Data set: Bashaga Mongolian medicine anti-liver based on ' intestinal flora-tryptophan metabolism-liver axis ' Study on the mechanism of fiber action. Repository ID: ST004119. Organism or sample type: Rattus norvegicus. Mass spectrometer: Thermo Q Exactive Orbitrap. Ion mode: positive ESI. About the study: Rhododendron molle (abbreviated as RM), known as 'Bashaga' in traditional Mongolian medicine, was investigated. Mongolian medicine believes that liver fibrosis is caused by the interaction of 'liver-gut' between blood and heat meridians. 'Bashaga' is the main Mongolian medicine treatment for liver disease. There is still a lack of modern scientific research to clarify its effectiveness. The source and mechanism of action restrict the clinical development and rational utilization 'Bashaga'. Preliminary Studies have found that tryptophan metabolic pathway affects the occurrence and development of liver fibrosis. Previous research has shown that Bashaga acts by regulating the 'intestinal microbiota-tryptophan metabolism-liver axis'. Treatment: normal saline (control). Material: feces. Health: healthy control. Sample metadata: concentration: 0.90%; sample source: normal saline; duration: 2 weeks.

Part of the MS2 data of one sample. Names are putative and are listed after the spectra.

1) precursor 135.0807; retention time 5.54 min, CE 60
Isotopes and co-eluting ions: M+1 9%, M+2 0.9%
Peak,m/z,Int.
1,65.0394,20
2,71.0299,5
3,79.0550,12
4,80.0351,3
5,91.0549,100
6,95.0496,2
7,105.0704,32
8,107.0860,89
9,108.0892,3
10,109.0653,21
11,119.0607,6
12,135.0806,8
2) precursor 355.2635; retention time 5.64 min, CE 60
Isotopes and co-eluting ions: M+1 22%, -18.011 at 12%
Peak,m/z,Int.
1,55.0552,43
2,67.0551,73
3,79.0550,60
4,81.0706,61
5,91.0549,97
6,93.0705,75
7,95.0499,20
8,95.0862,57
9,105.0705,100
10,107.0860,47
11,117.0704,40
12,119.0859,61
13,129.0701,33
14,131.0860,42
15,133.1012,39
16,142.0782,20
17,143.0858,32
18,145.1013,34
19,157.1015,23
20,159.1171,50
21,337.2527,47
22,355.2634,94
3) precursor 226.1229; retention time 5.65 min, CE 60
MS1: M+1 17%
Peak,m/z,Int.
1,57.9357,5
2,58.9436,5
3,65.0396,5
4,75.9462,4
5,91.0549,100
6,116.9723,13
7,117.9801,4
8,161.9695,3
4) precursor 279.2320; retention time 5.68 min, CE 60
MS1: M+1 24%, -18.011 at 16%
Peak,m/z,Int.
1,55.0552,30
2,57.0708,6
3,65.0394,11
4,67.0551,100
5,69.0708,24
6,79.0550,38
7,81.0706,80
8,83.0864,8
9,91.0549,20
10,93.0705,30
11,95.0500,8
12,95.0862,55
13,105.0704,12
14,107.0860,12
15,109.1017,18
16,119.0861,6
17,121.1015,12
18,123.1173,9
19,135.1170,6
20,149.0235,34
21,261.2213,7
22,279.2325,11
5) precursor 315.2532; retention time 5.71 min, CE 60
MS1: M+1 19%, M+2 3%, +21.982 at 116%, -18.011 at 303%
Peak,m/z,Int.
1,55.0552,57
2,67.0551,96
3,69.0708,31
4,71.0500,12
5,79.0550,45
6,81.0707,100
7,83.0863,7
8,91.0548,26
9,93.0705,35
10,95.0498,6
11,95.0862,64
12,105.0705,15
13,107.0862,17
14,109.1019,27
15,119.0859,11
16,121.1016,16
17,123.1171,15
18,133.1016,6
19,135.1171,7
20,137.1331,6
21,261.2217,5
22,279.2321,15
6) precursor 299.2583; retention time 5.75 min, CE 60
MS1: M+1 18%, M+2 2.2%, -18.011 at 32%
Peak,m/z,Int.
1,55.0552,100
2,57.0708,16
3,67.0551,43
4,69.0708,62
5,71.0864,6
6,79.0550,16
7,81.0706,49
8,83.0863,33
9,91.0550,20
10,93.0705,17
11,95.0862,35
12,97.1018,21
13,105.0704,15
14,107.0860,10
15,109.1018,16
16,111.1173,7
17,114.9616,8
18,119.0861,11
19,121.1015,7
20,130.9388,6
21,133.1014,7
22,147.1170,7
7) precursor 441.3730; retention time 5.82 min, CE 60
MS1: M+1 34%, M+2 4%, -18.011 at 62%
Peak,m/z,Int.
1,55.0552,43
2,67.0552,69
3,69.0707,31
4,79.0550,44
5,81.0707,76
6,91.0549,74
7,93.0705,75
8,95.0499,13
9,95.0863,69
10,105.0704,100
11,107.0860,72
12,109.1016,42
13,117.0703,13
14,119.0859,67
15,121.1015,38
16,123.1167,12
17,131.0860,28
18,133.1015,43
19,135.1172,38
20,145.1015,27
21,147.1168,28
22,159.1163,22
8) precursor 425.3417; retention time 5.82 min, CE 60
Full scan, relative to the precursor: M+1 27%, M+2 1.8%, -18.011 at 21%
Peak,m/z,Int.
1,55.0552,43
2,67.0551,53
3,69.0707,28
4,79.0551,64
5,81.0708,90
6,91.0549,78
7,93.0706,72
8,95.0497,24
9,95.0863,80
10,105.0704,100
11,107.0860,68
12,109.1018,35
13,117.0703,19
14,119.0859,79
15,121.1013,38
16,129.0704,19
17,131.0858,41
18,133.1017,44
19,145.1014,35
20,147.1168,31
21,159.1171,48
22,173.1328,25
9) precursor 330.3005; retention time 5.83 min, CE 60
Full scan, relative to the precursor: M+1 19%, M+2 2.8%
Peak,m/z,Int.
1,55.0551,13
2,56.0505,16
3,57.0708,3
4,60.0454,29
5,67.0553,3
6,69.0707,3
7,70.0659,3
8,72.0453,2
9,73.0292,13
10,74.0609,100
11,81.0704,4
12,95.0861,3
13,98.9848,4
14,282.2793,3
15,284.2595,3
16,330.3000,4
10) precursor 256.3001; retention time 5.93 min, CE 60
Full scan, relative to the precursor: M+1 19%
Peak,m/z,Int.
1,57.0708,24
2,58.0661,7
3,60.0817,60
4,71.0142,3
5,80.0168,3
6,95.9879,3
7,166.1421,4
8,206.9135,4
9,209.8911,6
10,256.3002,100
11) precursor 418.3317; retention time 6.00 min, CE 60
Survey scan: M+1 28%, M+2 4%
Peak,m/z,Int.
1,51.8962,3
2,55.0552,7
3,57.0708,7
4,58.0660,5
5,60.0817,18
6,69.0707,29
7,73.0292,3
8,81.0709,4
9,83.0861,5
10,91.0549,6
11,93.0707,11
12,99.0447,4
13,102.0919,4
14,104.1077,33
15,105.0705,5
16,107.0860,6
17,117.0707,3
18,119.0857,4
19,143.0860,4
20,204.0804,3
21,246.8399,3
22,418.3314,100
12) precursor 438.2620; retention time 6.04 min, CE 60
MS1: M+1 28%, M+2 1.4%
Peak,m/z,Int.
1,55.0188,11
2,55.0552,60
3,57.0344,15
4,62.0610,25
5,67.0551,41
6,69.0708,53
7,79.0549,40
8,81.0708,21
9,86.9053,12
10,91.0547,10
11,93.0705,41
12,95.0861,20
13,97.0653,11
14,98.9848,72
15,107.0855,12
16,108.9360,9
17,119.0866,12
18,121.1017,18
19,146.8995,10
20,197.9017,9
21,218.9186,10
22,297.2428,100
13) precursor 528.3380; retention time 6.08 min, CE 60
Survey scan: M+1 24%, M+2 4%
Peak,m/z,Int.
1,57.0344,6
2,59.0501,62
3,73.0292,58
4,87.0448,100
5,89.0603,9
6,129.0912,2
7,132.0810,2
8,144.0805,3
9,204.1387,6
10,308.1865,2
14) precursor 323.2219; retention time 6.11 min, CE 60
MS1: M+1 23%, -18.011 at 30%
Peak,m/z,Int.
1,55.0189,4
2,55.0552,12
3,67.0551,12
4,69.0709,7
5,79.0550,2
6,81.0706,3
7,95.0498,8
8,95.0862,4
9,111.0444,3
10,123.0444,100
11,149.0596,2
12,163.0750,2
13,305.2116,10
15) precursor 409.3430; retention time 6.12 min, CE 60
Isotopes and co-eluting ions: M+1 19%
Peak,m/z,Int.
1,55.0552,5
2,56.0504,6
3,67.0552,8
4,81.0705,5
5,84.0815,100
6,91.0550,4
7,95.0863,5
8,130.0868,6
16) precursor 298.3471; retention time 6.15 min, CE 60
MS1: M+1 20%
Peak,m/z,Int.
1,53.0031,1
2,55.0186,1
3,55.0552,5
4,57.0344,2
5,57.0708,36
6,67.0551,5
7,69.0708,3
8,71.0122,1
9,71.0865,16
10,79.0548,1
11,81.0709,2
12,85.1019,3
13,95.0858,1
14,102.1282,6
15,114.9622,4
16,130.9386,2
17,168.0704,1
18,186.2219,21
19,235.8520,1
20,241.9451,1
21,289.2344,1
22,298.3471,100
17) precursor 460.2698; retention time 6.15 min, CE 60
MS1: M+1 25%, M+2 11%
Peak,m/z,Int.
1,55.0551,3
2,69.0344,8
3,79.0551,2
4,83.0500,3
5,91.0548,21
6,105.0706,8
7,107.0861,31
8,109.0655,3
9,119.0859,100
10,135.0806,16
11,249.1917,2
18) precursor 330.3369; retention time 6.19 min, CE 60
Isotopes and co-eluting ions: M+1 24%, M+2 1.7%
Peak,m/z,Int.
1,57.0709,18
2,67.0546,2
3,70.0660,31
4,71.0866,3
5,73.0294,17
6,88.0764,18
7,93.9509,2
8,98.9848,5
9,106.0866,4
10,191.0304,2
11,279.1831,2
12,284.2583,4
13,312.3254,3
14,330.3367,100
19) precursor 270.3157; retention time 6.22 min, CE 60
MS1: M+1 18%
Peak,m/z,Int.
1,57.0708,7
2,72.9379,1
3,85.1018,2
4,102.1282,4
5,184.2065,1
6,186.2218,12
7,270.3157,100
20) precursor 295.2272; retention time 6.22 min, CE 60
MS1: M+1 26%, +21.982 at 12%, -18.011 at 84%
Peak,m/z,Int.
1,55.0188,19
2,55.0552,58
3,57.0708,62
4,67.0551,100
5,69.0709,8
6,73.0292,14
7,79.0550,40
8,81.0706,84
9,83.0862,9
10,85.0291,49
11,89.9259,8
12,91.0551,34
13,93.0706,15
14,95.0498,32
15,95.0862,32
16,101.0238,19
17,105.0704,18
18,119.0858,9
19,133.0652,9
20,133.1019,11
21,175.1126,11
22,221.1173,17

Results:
1 (135.0807): The ion is C9H11O+. Likely class: Benzene and substituted derivatives.
Annotated peaks: 135.0806 precursor; 109.0653 C7H9O+ loss of C2H2; 107.0860 C8H11+ loss of CO; 105.0704 C8H9+ loss of CH2O; 91.0549 C7H7+ loss of C2H4O; 79.0550 C6H7+ loss of C3H4O; 65.0394 C5H5+ loss of C4H6O
2 (355.2635): The ion is C24H35O2+.
Annotated peaks: 355.2634 precursor; 159.1171 C12H15+; 157.1015 C12H13+; 145.1013 C11H13+; 143.0858 C11H11+; 142.0782 C11H10+•; 133.1012 C10H13+; 131.0860 C10H11+; 129.0701 C10H9+; 119.0859 C9H11+; 117.0704 C9H9+; 107.0860 C8H11+; 105.0705 C8H9+; 95.0862 C7H11+; 95.0499 C6H7O+; 93.0705 C7H9+; 91.0549 C7H7+; 81.0706 C6H9+; 79.0550 C6H7+; 67.0551 C5H7+; 55.0552 C4H7+
3 (226.1229): The ion is C15H16NO+. Likely class: Benzene and substituted derivatives.
Annotated peaks: 91.0549 C7H7+; 65.0396 C5H5+
4 (279.2320): The ion is C18H31O2+. Likely class: Fatty Acyls. (p = 1.00).
Annotated peaks: 279.2325 precursor; 135.1170 C10H15+; 123.1173 C9H15+; 121.1015 C9H13+; 119.0861 C9H11+; 109.1017 C8H13+; 107.0860 C8H11+; 105.0704 C8H9+; 95.0862 C7H11+; 95.0500 C6H7O+; 93.0705 C7H9+; 91.0549 C7H7+; 83.0864 C6H11+; 81.0706 C6H9+; 79.0550 C6H7+; 69.0708 C5H9+; 67.0551 C5H7+; 65.0394 C5H5+; 57.0708 C4H9+; 55.0552 C4H7+
5 (315.2532): Likely formula C18H34O4 ([M+H]+, ion C18H35O4+). Likely class: Fatty Acyls. (p = 0.90).
Annotated peaks: 261.2217 C18H29O+ loss of 3 H2O; 137.1331 C10H17+; 135.1171 C10H15+; 133.1016 C10H13+; 123.1171 C9H15+; 121.1016 C9H13+; 119.0859 C9H11+; 109.1019 C8H13+; 107.0862 C8H11+; 105.0705 C8H9+; 95.0862 C7H11+; 95.0498 C6H7O+; 93.0705 C7H9+; 91.0548 C7H7+; 83.0863 C6H11+; 81.0707 C6H9+; 79.0550 C6H7+; 71.0500 C4H7O+; 69.0708 C5H9+; 67.0551 C5H7+; 55.0552 C4H7+
6 (299.2583): The ion is C18H35O3+.
Annotated peaks: 147.1170 C11H15+; 133.1014 C10H13+; 121.1015 C9H13+; 119.0861 C9H11+; 111.1173 C8H15+; 109.1018 C8H13+; 107.0860 C8H11+; 105.0704 C8H9+; 97.1018 C7H13+; 95.0862 C7H11+; 93.0705 C7H9+; 91.0550 C7H7+; 83.0863 C6H11+; 81.0706 C6H9+; 79.0550 C6H7+; 71.0864 C5H11+; 69.0708 C5H9+; 67.0551 C5H7+; 57.0708 C4H9+; 55.0552 C4H7+
7 (441.3730): Likely formula C30H48O2 ([M+H]+, ion C30H49O2+). Likely class: Prenol lipids.
Candidates for C30H48O2 [M+H]+, with the chance of each: Soyaspongenol C, CC1(C)C=CC2(C)CCC3(C)C(=CCC4C5(C)CCC(O)C(C)(CO)C5CCC43C)C2C1 (8%); betulone, C=C(C)C1CCC2(CO)CCC3(C)C(CCC4C5(C)CCC(=O)C(C)(C)C5CCC43C)C12 (8%); allobetulone, CC1(C)CCC23CCC4(C)C(CCC5C6(C)CCC(=O)C(C)(C)C6CCC54C)C2C1OC3 (6%); other (78%)
Annotated peaks: 147.1168 C11H15+; 145.1015 C11H13+; 135.1172 C10H15+; 133.1015 C10H13+; 131.0860 C10H11+; 123.1167 C9H15+; 121.1015 C9H13+; 119.0859 C9H11+; 117.0703 C9H9+; 109.1016 C8H13+; 107.0860 C8H11+; 105.0704 C8H9+; 95.0863 C7H11+; 95.0499 C6H7O+; 93.0705 C7H9+; 91.0549 C7H7+; 81.0707 C6H9+; 79.0550 C6H7+; 69.0707 C5H9+; 67.0552 C5H7+; 55.0552 C4H7+
8 (425.3417): The ion is C29H45O2+. (p = 0.99).
Candidates for C29H44O2 [M+H]+, with the chance of each: C=C(C)C1CCC2(C=O)CCC3(C)C(CCC4C5(C)CCC(=O)C(C)C5CCC43C)C12 (7%); CC1CCC2(C=O)CCC3(C)C(=CCC4C5(C)CCC(=O)C(C)(C)C5CCC43C)C2C1 (7%); other (86%)
Annotated peaks: 173.1328 C13H17+; 159.1171 C12H15+; 147.1168 C11H15+; 145.1014 C11H13+; 133.1017 C10H13+; 131.0858 C10H11+; 129.0704 C10H9+; 121.1013 C9H13+; 119.0859 C9H11+; 117.0703 C9H9+; 109.1018 C8H13+; 107.0860 C8H11+; 105.0704 C8H9+; 95.0863 C7H11+; 95.0497 C6H7O+; 93.0706 C7H9+; 91.0549 C7H7+; 81.0708 C6H9+; 79.0551 C6H7+; 69.0707 C5H9+; 67.0551 C5H7+; 55.0552 C4H7+
9 (330.3005): The ion is C19H40NO3+. (p = 1.00).
Annotated peaks: 330.3000 precursor; 74.0609 C3H8NO+; 73.0292 C3H5O2+; 60.0454 C2H6NO+; 56.0505 C3H6N+; 55.0551 C4H7+
10 (256.3001): Trimethyltetradecylammonium, CCCCCCCCCCCCCC[N+](C)(C)C or a close isomer (C17H38N, [M]+).
Candidates for C17H38N [M]+, with the chance of each: Trimethyltetradecylammonium, CCCCCCCCCCCCCC[N+](C)(C)C (92%); other (8%)
Annotated peaks: 256.3002 precursor; 60.0817 C3H10N+; 58.0661 C3H8N+; 57.0708 C4H9+
11 (418.3317): The ion is C26H44NO3+. (p = 0.97).
Annotated peaks: 418.3314 precursor; 143.0860 C11H11+; 119.0857 C9H11+; 117.0707 C9H9+; 107.0860 C8H11+; 105.0705 C8H9+; 104.1077 C5H14NO+; 102.0919 C5H12NO+; 99.0447 C5H7O2+; 93.0707 C7H9+; 91.0549 C7H7+; 83.0861 C6H11+; 81.0709 C6H9+; 73.0292 C3H5O2+; 69.0707 C5H9+; 60.0817 C3H10N+; 58.0660 C3H8N+; 57.0708 C4H9+; 55.0552 C4H7+
12 (438.2620): Lipid: LPE 15:1 (C20H40NO7P, [M+H]+).
Annotated peaks: 121.1017 C9H13+; 119.0866 C9H11+; 107.0855 C8H11+; 98.9848 H4O4P+; 97.0653 C6H9O+; 95.0861 C7H11+; 93.0705 C7H9+; 91.0547 C7H7+; 81.0708 C6H9+; 79.0549 C6H7+; 69.0708 C5H9+; 67.0551 C5H7+; 62.0610 C2H8NO+; 57.0344 C3H5O+; 55.0552 C4H7+; 55.0188 C3H3O+
13 (528.3380): Likely formula C24H46O11 ([M+NH4]+, ion C24H50NO11+). (p = 0.95).
Annotated peaks: 204.1387 C13H18NO+; 89.0603 C4H9O2+; 87.0448 C4H7O2+; 73.0292 C3H5O2+; 59.0501 C3H7O+; 57.0344 C3H5O+
14 (323.2219): Likely formula C19H30O4 ([M+H]+, ion C19H31O4+). (p = 0.94).
Candidates for C19H30O4 [M+H]+, with the chance of each: O=C(O)CCCCCCCCCCCCc1cc(O)cc(O)c1 (in silico) (17%); other (83%)
Annotated peaks: 305.2116 C19H29O3+ loss of H2O; 123.0444 C7H7O2+; 95.0862 C7H11+; 95.0498 C6H7O+; 69.0709 C5H9+; 67.0551 C5H7+; 55.0552 C4H7+
15 (409.3430): Likely formula C24H44N2O3 ([M+H]+, ion C24H45N2O3+). Likely class: Carboxylic acids and derivatives. (p = 0.99).
Annotated peaks: 130.0868 C6H12NO2+; 95.0863 C7H11+; 91.0550 C7H7+; 84.0815 C5H10N+; 81.0705 C6H9+; 67.0552 C5H7+; 56.0504 C3H6N+; 55.0552 C4H7+
16 (298.3471): The ion is C20H44N+. Likely class: Organonitrogen compounds. (p = 1.00).
Annotated peaks: 298.3471 precursor; 186.2219 C12H28N+; 102.1282 C6H16N+; 85.1019 C6H13+; 71.0865 C5H11+; 69.0708 C5H9+; 57.0708 C4H9+; 55.0552 C4H7+
17 (460.2698): Precursor ion composition C26H38NO6+; no structure assigned.
Annotated peaks: 135.0806 C9H11O+; 119.0859 C9H11+; 107.0861 C8H11+; 105.0706 C8H9+; 91.0548 C7H7+; 69.0344 C4H5O+
18 (330.3369): The ion is C20H44NO2+. (p = 0.99).
Annotated peaks: 330.3367 precursor; 73.0294 C3H5O2+; 71.0866 C5H11+; 67.0546 C5H7+; 57.0709 C4H9+
19 (270.3157): The ion is C18H40N+. Likely class: Organonitrogen compounds. (p = 1.00).
Annotated peaks: 270.3157 precursor; 186.2218 C12H28N+ loss of C6H12; 184.2065 C12H26N+ loss of C6H14; 102.1282 C6H16N+; 85.1018 C6H13+; 57.0708 C4H9+
20 (295.2272): The ion is C18H31O3+.
Annotated peaks: 133.1019 C10H13+; 133.0652 C9H9O+; 119.0858 C9H11+; 105.0704 C8H9+; 101.0238 C4H5O3+; 95.0862 C7H11+; 95.0498 C6H7O+; 93.0706 C7H9+; 91.0551 C7H7+; 85.0291 C4H5O2+; 83.0862 C6H11+; 81.0706 C6H9+; 79.0550 C6H7+; 73.0292 C3H5O2+; 69.0709 C5H9+; 67.0551 C5H7+; 57.0708 C4H9+; 55.0552 C4H7+; 55.0188 C3H3O+
